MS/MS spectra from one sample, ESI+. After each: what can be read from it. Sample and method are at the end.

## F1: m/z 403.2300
[60.056,5], [70.065,20] [C4H8N+], [72.081,85] [C4H10N+], [84.081,6] [C5H10N+], [86.097,4] [C5H12N+], [116.071,12] [C5H10NO2+], [129.102,6] [C6H13N2O+], [142.098,16] [C6H12N3O+], [158.093,20] [C6H12N3O2+], [175.119,51] [C6H15N4O2+], [211.108,5] [C10H15N2O3+], [257.161,7] [C11H21N4O3+], [385.222,4], [403.230,100] [C16H31N6O6+ precursor]
Call: Ion C16H31N6O6+, likely [M+H]+ of C16H30N6O6; structure open. Likely class: Polypeptides. Eluted at 0.4 min.

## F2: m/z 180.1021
[55.055,26] [C4H7+], [56.965,14], [80.050,100] [C5H6N+], [83.049,13] [C5H7O+ (C5H7NO lost)], [94.065,12] [C6H8N+ (C4H6O2 lost)], [97.991,5], [101.060,45] [C5H9O2+ (C5H5N lost)], [116.003,5], [116.972,7], [120.081,7] [C8H10N+ (C2H4O2 lost)], [135.080,12] [C9H11O+ (CH3NO lost)], [150.092,6] [C9H12NO+ (CH2O lost)], [155.974,4], [180.102,60] [C10H14NO2+ precursor]
Call: Ion formula C10H14NO2+; adduct and structure open. Eluted at 2.3 min.
Possible structures for C10H14NO2 [M]+ (probability): carboxybutylpyridinium, O=C(O)CCCC[n+]1ccccc1 (0.29); not listed (0.71)

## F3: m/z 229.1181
[70.065,25] [C4H8N+], [72.081,11] [C4H10N+], [84.081,11] [C5H10N+], [86.097,14] [C5H12N+], [100.076,16] [C5H10NO+], [114.066,13], [142.086,8] [C7H12NO2+ (C3H5NO2 lost)], [163.039,8], [175.086,7] [C10H11N2O+ (3 H2O lost)], [182.117,14], [183.112,14] [C9H15N2O2+ (CH2O2 lost)], [193.097,9] [C10H13N2O2+ (2 H2O lost)], [211.107,13] [C10H15N2O3+ (H2O lost)], [229.118,100] [C10H17N2O4+ precursor]
Call: Ion formula C10H17N2O4+; adduct and structure open. Eluted at 0.4 min.

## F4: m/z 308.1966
[56.050,4], [62.944,4], [84.081,100] [C5H10N+], [85.008,4], [85.084,4], [86.096,6] [C5H12N+], [88.076,4] [C4H10NO+], [167.036,5], [171.149,10] [C9H19N2O+], [176.071,43] [C10H10NO2+], [236.832,4], [263.139,19] [C14H19N2O3+ (C2H7N lost)], [308.196,19] [C16H26N3O3+ precursor]
Call: Ion formula C16H26N3O3+; adduct and structure open. Eluted at 2.1 min.

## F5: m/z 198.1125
[60.034,2], [72.081,4] [C4H10N+], [74.097,14] [C4H12N+], [84.044,3] [C4H6NO+], [86.096,5] [C5H12N+], [100.076,6] [C5H10NO+ (C5H6O2 lost)], [112.076,3] [C6H10NO+ (C4H6O2 lost)], [138.091,46] [C8H12NO+ (C2H4O2 lost)], [152.107,15] [C9H14NO+ (CH2O2 lost)], [174.985,11], [180.102,3] [C10H14NO2+ (H2O lost)], [198.112,100] [C10H16NO3+ precursor]
Call: Ion formula C10H16NO3+; adduct and structure open. Eluted at 0.6 min.

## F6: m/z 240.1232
[55.055,23] [C4H7+], [83.049,4] [C5H7O+], [101.060,21] [C5H9O2+], [140.070,74] [C7H10NO2+], [145.034,4], [156.104,5], [240.123,100] [C12H18NO4+ precursor]
Call: Ion formula C12H18NO4+; adduct and structure open. Eluted at 1.0 min.
Possible structures for C12H17NO4 [M+H]+ (probability): CCc1c(O)c(=O)ccn1CCCCC(=O)O (in silico) (0.17); not listed (0.83)

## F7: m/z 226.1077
[55.055,14] [C4H7+], [59.050,2] [C3H7O+], [82.065,3] [C5H8N+], [83.049,5] [C5H7O+], [101.060,21] [C5H9O2+], [126.055,48] [C6H8NO2+], [127.039,2], [127.058,1], [157.061,1], [166.086,1], [180.066,1], [208.097,3] [C11H14NO3+ (H2O lost)], [226.107,100] [C11H16NO4+ precursor]
Call: Tentative composition C11H16NO4+. Eluted at 0.8 min.
Possible structures for C11H15NO4 [M+H]+ (probability): 5-(3-hydroxy-2-methyl-4-oxo-1-pyridinyl)pentanoic acid, Cc1c(O)c(=O)ccn1CCCCC(=O)O (0.35); not listed (0.65)

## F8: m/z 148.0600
[56.050,3] [C3H6N+ (C2H4O4 lost)], [60.081,4], [84.045,100] [C4H6NO+ (CH2O2 + H2O lost)], [84.081,17], [85.011,2], [85.028,2] [C4H5O2+ (CH5NO2 lost)], [85.048,2], [91.054,3], [102.055,28] [C4H8NO2+ (CH2O2 lost)], [119.049,14], [120.052,3], [130.050,22] [C5H8NO3+ (H2O lost)], [130.086,6], [148.060,5] [C5H10NO4+ precursor]
Call: C5H9NO4, [M+H]+: glutamic acid or an isomer (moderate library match). O=C(O)CCC(N)C(=O)O. Class: Organic acids and derivatives / Carboxylic acids and derivatives. Eluted at 0.3 min.

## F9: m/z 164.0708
[55.018,1] [C3H3O+], [118.065,1] [C8H8N+ (CH2O2 lost)], [121.089,1], [122.060,10] [C7H8NO+ (C2H2O lost)], [136.076,3] [C8H10NO+ (CO lost)], [146.060,1] [C9H8NO+ (H2O lost)], [164.071,100] [C9H10NO2+ precursor]
Call: Ion C9H10NO2+, likely [M+H]+ of C9H9NO2; structure open. Eluted at 2.5 min.
Possible structures for C9H9NO2 [M+H]+ (probability): 7-Hydroxy-3,4-dihydrocarbostyril, O=C1CCc2ccc(O)cc2N1 (0.06); O=C1CCc2cc(O)ccc2N1 (0.03); O=C1CCc2cccc(O)c2N1 (0.03); not listed (0.88)

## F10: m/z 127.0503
[55.055,1], [56.050,2] [C3H6N+ (C2HNO2 lost)], [70.065,2], [81.034,2], [82.029,2] [C4H4NO+ (CH3NO lost)], [82.065,4], [84.044,18] [C4H6NO+ (HNCO lost)], [84.081,3], [84.960,3], [85.048,2], [109.028,2], [109.040,8] [C5H5N2O+ (H2O lost)], [110.024,31] [C5H4NO2+ (NH3 lost)], [127.050,100] [C5H7N2O2+ precursor]
Call: Level 2: Thymine | C5H6N2O2 | [M+H]+ | Cc1cnc(O)nc1O. Belongs to Organoheterocyclic compounds > Diazines. Eluted at 0.5 min.

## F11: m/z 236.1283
[57.985,6], [101.060,8] [C5H9O2+], [101.992,7], [105.070,100] [C8H9+], [137.107,14], [236.128,93] [C13H18NO3+ precursor]
Call: Ion formula C13H18NO3+; adduct and structure open. Eluted at 0.8 min.

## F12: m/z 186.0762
[70.065,24] [C4H8N+], [72.081,21] [C4H10N+], [84.044,18] [C4H6NO+], [84.081,38] [C5H10N+], [96.044,21] [C5H6NO+ (C3H6O3 lost)], [98.060,24] [C5H8NO+ (C3H4O3 lost)], [122.060,23] [C7H8NO+ (CH2O2 + H2O lost)], [126.055,38] [C6H8NO2+ (C2H4O2 lost)], [138.055,100] [C7H8NO2+ (CH4O2 lost)], [140.070,23] [C7H10NO2+ (CH2O2 lost)], [140.082,20], [144.065,62] [C6H10NO3+ (C2H2O lost)], [168.065,24] [C8H10NO3+ (H2O lost)], [186.075,40] [C8H12NO4+ precursor]
Call: Ion formula C8H12NO4+; adduct and structure open. Eluted at 0.3 min.
Possible structures (probability): N-acetylglucosamine, CC(=O)NC1C(O)OC(CO)C(O)C1O as [M+H-2H2O]+ (0.29); CC(=O)NC1=CC(O)C(CO)OC1O as [M+H-H2O]+ (0.07); CC(=O)NC1C2OCC(O2)C(O)C1O as [M+H-H2O]+ (0.06); N-Acetyl-D-Mannosamine, CC(=O)NC(C=O)C(O)C(O)C(O)CO as [M+H-2H2O]+ (0.05); CC(=O)NC1C(O)OC2COC1C2O as [M+H-H2O]+ (0.03); not listed (0.50)

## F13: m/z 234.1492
[74.060,7] [C3H8NO+], [148.076,13] [C9H10NO+ (C5H10O lost)], [156.932,6], [176.107,14] [C11H14NO+ (C3H6O lost)], [192.138,12] [C12H18NO+ (C2H2O lost)], [216.139,15] [C14H18NO+ (H2O lost)], [234.148,100] [C14H20NO2+ precursor]
Call: Ion formula C14H20NO2+; adduct and structure open. Eluted at 2.6 min.

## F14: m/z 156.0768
[56.965,6], [70.065,3], [72.938,3], [83.061,4], [95.060,9] [C5H7N2+ (CH3NO2 lost)], [110.071,100] [C5H8N3+ histidine immonium], [111.075,3], [128.986,3], [132.958,5], [137.071,5], [138.055,33], [146.996,5], [150.969,3], [156.077,15] [C6H10N3O2+ precursor]
Call: histidine, NC(Cc1c[nH]cn1)C(=O)O; C6H9N3O2, [M+H]+. No standard was run. Likely class: Carboxylic acids and derivatives. Eluted at 0.3 min.
Possible structures for C6H9N3O2 [M+H]+ (probability): histidine, NC(Cc1c[nH]cn1)C(=O)O (0.94); not listed (0.06)

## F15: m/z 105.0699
[53.039,5] [C4H5+ (C4H4 lost)], [58.066,1], [60.081,2], [79.054,24] [C6H7+ (C2H2 lost)], [95.049,4], [97.008,1], [103.054,18], [105.070,100] [C8H9+ precursor]
Call: Ion formula C8H9+; adduct and structure open. Eluted at 0.8 min.

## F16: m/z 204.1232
[60.081,16] [C3H10N+], [70.065,10] [C4H8N+], [84.044,17] [C4H6NO+], [84.081,12] [C5H10N+], [85.028,100] [C4H5O2+], [112.112,15] [C7H14N+ (C2H4O4 lost)], [116.070,8] [C5H10NO2+ (C4H8O2 lost)], [126.055,19] [C6H8NO2+ (C3H10O2 lost)], [129.139,14], [138.055,11] [C7H8NO2+ (C2H10O2 lost)], [144.065,8] [C6H10NO3+ (C3H8O lost)], [144.102,16] [C7H14NO2+ (C2H4O2 lost)], [145.050,15] [C6H9O4+ (C3H9N lost)], [204.122,47] [C9H18NO4+ precursor]
Call: Ion formula C9H18NO4+; adduct and structure open. Eluted at 0.4 min.

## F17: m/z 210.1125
[55.055,29] [C4H7+], [59.050,3], [70.065,4] [C4H8N+], [83.049,15] [C5H7O+], [87.044,3], [101.060,46] [C5H9O2+], [110.060,82] [C6H8NO+], [111.063,3], [123.091,3], [152.071,3], [164.070,6] [C9H10NO2+ (C2H6O lost)], [182.067,7], [193.133,3], [210.112,100] [C11H16NO3+ precursor]
Call: Ion formula C11H16NO3+; adduct and structure open. Eluted at 0.5 min.
Possible structures for C11H15NO3 [M+H]+ (probability): 5-(4-methyl-2-oxo-1-pyridinyl)pentanoic acid, Cc1ccn(CCCCC(=O)O)c(=O)c1 (0.06); 5-(3-methyl-2-oxo-1-pyridinyl)pentanoic acid, Cc1cccn(CCCCC(=O)O)c1=O (0.04); not listed (0.90)

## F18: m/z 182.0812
[56.965,5], [87.044,35], [91.054,7] [C7H7+ (C2H5NO3 lost)], [96.044,42], [109.076,9], [119.049,22] [C8H7O+ (CH5NO2 lost)], [123.044,33] [C7H7O2+ (C2H5NO lost)], [136.076,100] [C8H10NO+ (CH2O2 lost)], [137.107,5], [138.054,5], [147.044,17] [C9H7O2+ (H2O + NH3 lost)], [159.013,13], [165.054,30] [C9H9O3+ (NH3 lost)], [182.080,66] [C9H12NO3+ precursor]
Call: [M+H]+ of C9H11NO3. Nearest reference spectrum Tyrosine, NC(Cc1ccc(O)cc1)C(=O)O; the fit is partial, so an isomer is as likely. Belongs to Organic acids and derivatives > Carboxylic acids and derivatives. Eluted at 0.3 min.

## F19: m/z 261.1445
[57.966,3], [80.014,3], [84.044,35] [C4H6NO+], [86.020,3], [86.097,100] [C5H12N+], [130.050,6] [C5H8NO3+], [132.102,61] [C6H14NO2+], [142.050,4] [C6H8NO3+], [180.009,4], [198.113,14] [C10H16NO3+ (CH5NO2 lost)], [244.118,13] [C11H18NO5+ (NH3 lost)], [245.123,4], [261.145,7] [C11H21N2O5+ precursor]
Call: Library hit: gamma-Glutamylleucine; C11H20N2O5; [M+H]+; C(C)(C)CC(N=C(O)CCC(N)C(=O)O)C(=O)O. No standard was run, so an isomer is possible. Eluted at 1.0 min.

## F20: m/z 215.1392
[70.065,30] [C4H8N+], [72.081,33] [C4H10N+], [82.065,16] [C5H8N+], [84.081,16] [C5H10N+], [84.960,15], [86.096,16] [C5H12N+], [101.059,13] [C5H9O2+], [114.066,5], [116.070,29] [C5H10NO2+ (C5H9NO lost)], [126.091,19] [C7H12NO+ (C3H7NO2 lost)], [144.103,5] [C7H14NO2+ (C3H5NO lost)], [196.108,7], [198.124,6], [215.139,100] [C10H19N2O3+ precursor]
Call: Ion C10H19N2O3+, likely [M+H]+ of C10H18N2O3; structure open. Likely class: Carboxylic acids and derivatives. Eluted at 0.4 min.
Possible structures for C10H18N2O3 [M+H]+ (probability): Valylproline, CC(C)C(N)C(=O)N1CCCC1C(=O)O (0.08); H-Pro-Val-OH, CC(C)C(NC(=O)C1CCCN1)C(=O)O (0.05); not listed (0.87)

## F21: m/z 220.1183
[60.045,6], [72.045,9] [C3H6NO+], [85.065,9] [C5H9O+], [86.097,5] [C5H12N+], [90.055,100] [C3H8NO2+], [98.024,8] [C4H4NO2+], [103.075,7] [C5H11O2+ (*C(O)C(C)(C)CO)], [116.034,14] [C4H6NO3+ (*C(=O)NCCC(=O)O)], [124.076,12] [C7H10NO+ (C2H8O4 lost)], [132.102,4], [142.086,7] [C7H12NO2+ (C2H6O3 lost)], [184.097,23] [C9H14NO3+ (2 H2O lost)], [202.107,28] [C9H16NO4+ (H2O lost)], [220.118,26] [C9H18NO5+ precursor]
Call: [M+H]+, C9H17NO5, CC(C)(CO)C(O)C(=O)NCCC(=O)O, pantothenic acid [level 2]. Eluted at 0.6 min.

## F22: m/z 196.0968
[55.055,28] [C4H7+], [59.050,5] [C3H7O+], [83.049,13] [C5H7O+], [87.044,2], [96.044,100] [C5H6NO+], [97.048,3], [101.060,62] [C5H9O2+ (C5H5NO lost)], [102.063,2], [110.060,2], [172.952,1], [196.097,74] [C10H14NO3+ precursor]
Call: Ion formula C10H14NO3+; adduct and structure open. Eluted at 0.4 min.
Possible structures for C10H13NO3 [M+H]+ (probability): 5-(4-oxo-1-pyridinyl)pentanoic acid, O=C(O)CCCCn1ccc(=O)cc1 (0.14); O=C([O-])CCCC[n+]1cccc(O)c1 (in silico) (0.03); not listed (0.83)

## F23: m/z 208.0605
[84.960,25], [121.036,4], [143.997,6], [149.060,25] [C9H9O2+ (CHNO2 lost)], [162.055,100] [C9H8NO2+ (CH2O2 lost)], [163.058,4], [208.061,8] [C10H10NO4+ precursor]
Call: Ion C10H10NO4+, likely [M+H]+ of C10H9NO4; structure open. Eluted at 1.9 min.

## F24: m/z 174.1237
[57.045,18] [C2H5N2+], [60.056,18], [70.065,26] [C4H8N+], [71.061,22] [C3H7N2+], [86.060,5] [C4H8NO+ (C3H8N2O lost)], [87.044,29] [C4H7O2+ (C3H9N3 lost)], [88.087,3] [C3H10N3+ (C4H6O2 lost)], [104.071,16] [C4H10NO2+ (C3H6N2 lost)], [116.070,16] [C5H10NO2+ (C2H6N2 lost)], [125.071,5] [C6H9N2O+ (CH7NO lost)], [130.097,6] [C5H12N3O+ (C2H4O lost)], [143.082,7] [C6H11N2O2+ (CH5N lost)], [158.093,5] [C6H12N3O2+ (CH4 lost)], [174.124,100] [C7H16N3O2+ precursor]
Call: Ion C7H16N3O2+, likely [M+H]+ of C7H15N3O2; structure open. Likely class: Carboxylic acids and derivatives. Eluted at 0.4 min.
Possible structures for C7H15N3O2 [M+H]+ (probability): CN=C(NC)NCCCC(=O)O (in silico) (0.21); not listed (0.79)

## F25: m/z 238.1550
[55.055,16] [C4H7+], [58.066,100] [C3H8N+], [72.081,52] [C4H10N+], [84.081,18] [C5H10N+], [86.097,14] [C5H12N+], [101.060,26] [C5H9O2+], [101.107,60] [C5H13N2+], [132.081,15] [C9H10N+], [138.055,22] [C7H8NO2+], [139.087,13] [C7H11N2O+ (C5H9NO lost)], [150.055,42] [C8H8NO2+ (C4H12N2 lost)], [176.071,46], [224.091,12], [238.156,24] [C12H20N3O2+ precursor]
Call: Ion formula C12H20N3O2+; adduct and structure open. Eluted at 0.4 min.

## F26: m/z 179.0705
[56.965,13], [91.054,5] [C7H7+ (C3H4O3 lost)], [96.938,3], [97.992,2], [100.032,2], [116.002,3], [119.049,12] [C8H7O+ (C2H4O2 lost)], [123.044,34] [C7H7O2+ (C3H4O lost)], [137.059,3] [C8H9O2+ (C2H2O lost)], [151.076,12] [C9H11O2+ (CO lost)], [154.970,2], [155.975,11], [161.060,16] [C10H9O2+ (H2O lost)], [179.071,100] [C10H11O3+ precursor]
Call: Ion C10H11O3+, likely [M+H]+ of C10H10O3; structure open. Eluted at 2.2 min.
Possible structures for C10H10O3 [M+H]+ (probability): 5,6-dihydroxy-2-methyl-2,3-dihydroinden-1-one, CC1Cc2cc(O)c(O)cc2C1=O (0.17); 3-(3,4-dihydroxyphenyl)-2-methylprop-2-enal, CC(C=O)=Cc1ccc(O)c(O)c1 (0.04); 6,7-dihydroxy-3,4-dihydro-2H-naphthalen-1-one, O=C1CCCc2cc(O)c(O)cc21 (0.03); not listed (0.76)

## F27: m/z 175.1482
[69.070,6] [C5H9+], [81.070,7] [C6H9+ (C7H10 lost)], [92.900,3], [95.086,4] [C7H11+ (C6H8 lost)], [105.070,18] [C8H9+ (C5H10 lost)], [119.085,42] [C9H11+ (C4H8 lost)], [131.086,5] [C10H11+ (C3H8 lost)], [133.101,70] [C10H13+ (C3H6 lost)], [134.105,4], [147.117,6] [C11H15+ (C2H4 lost)], [151.937,6], [175.148,100] [C13H19+ precursor]
Call: Ion formula C13H19+; adduct and structure open. Eluted at 2.6 min.
Possible structures for C13H20O [M+H-H2O]+ (probability): 2,5,5-trimethyl-1,3,6,7-tetrahydronaphthalen-2-ol, CC1(O)CC=C2C(=CCCC2(C)C)C1 (0.12); CC1=CC2=CC(O)CC(C)(C)C2CC1 (in silico) (0.03); not listed (0.85)

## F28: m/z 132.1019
[61.011,3], [69.070,2], [72.937,6], [86.096,77] [C5H12N+ (CH2O2 lost)], [87.026,6], [87.055,4], [87.100,2], [90.055,100] [C3H8NO2+ (C3H6 lost)], [90.903,2], [90.948,1], [91.058,2], [113.964,2], [114.066,2], [132.102,2] [C6H14NO2+ precursor]
Call: Ion C6H14NO2+, likely [M+H]+ of C6H13NO2; structure open. Likely class: Carboxylic acids and derivatives. Eluted at 0.4 min.
Possible structures for C6H13NO2 [M+H]+ (probability): 2-(propan-2-ylamino)propanoic acid, CC(C)NC(C)C(=O)O (0.05); Leucine, CC(C)CC(N)C(=O)O (0.05); not listed (0.90)

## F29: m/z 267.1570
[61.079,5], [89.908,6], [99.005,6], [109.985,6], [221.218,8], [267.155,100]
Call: No annotation. Eluted at 2.5 min.

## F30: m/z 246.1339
[72.081,8] [C4H10N+], [81.034,9] [C5H5O+], [84.081,10] [C5H10N+], [86.096,40] [C5H12N+], [87.031,10], [98.096,8] [C6H12N+], [131.058,20], [146.071,10], [182.117,29] [C10H16NO2+ (CH2O2 + H2O lost)], [200.128,100] [C10H18NO3+ (CH2O2 lost)], [210.112,11] [C11H16NO3+ (2 H2O lost)], [218.139,13] [C10H20NO4+ (CO lost)], [228.123,45] [C11H18NO4+ (H2O lost)], [246.133,53] [C11H20NO5+ precursor]
Call: Ion formula C11H20NO5+; adduct and structure open. Likely class: Carboxylic acids and derivatives. Eluted at 0.4 min.

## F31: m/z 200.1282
[70.065,15] [C4H8N+], [72.081,24] [C4H10N+], [74.097,20] [C4H12N+], [84.081,31] [C5H10N+], [86.096,21] [C5H12N+], [98.096,30] [C6H12N+], [114.066,12], [126.055,10] [C6H8NO2+ (C4H10O lost)], [128.107,14] [C7H14NO+ (C3H4O2 lost)], [154.086,11] [C8H12NO2+ (C2H6O lost)], [154.098,10], [163.086,10], [182.093,14] [C10H14O3+•], [200.128,100] [C10H18NO3+ precursor]
Call: Ion formula C10H18NO3+; adduct and structure open. Eluted at 0.4 min.

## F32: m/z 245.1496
[55.055,3] [C4H7+], [70.065,13] [C4H8N+], [72.081,3] [C4H10N+], [84.081,8] [C5H10N+], [86.096,7] [C5H12N+], [100.076,45] [C5H10NO+], [101.060,24] [C5H9O2+], [118.086,18] [C5H12NO2+], [131.057,7], [145.098,6] [C6H13N2O2+], [182.117,7] [C10H16NO2+ (CH5NO2 lost)], [200.129,23] [C10H18NO3+ (CH3NO lost)], [228.122,13] [C11H18NO4+ (NH3 lost)], [245.149,100] [C11H21N2O4+ precursor]
Call: Ion formula C11H21N2O4+; adduct and structure open. Likely class: Carboxylic acids and derivatives. Eluted at 0.5 min.

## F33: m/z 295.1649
[55.055,4] [C4H7+], [101.060,5] [C5H9O2+], [120.993,5], [136.076,24] [C8H10NO+], [195.113,26] [C10H15N2O2+], [295.165,100] [C15H23N2O4+ precursor]
Call: Ion formula C15H23N2O4+; adduct and structure open. Eluted at 1.9 min.

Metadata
Species: Rattus
Instrument: Q Exactive
Preparation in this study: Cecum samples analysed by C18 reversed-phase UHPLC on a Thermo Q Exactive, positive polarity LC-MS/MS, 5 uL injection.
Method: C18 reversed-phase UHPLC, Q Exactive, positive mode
Material: cecum
Data set: SEED - Rat Cecum
Repository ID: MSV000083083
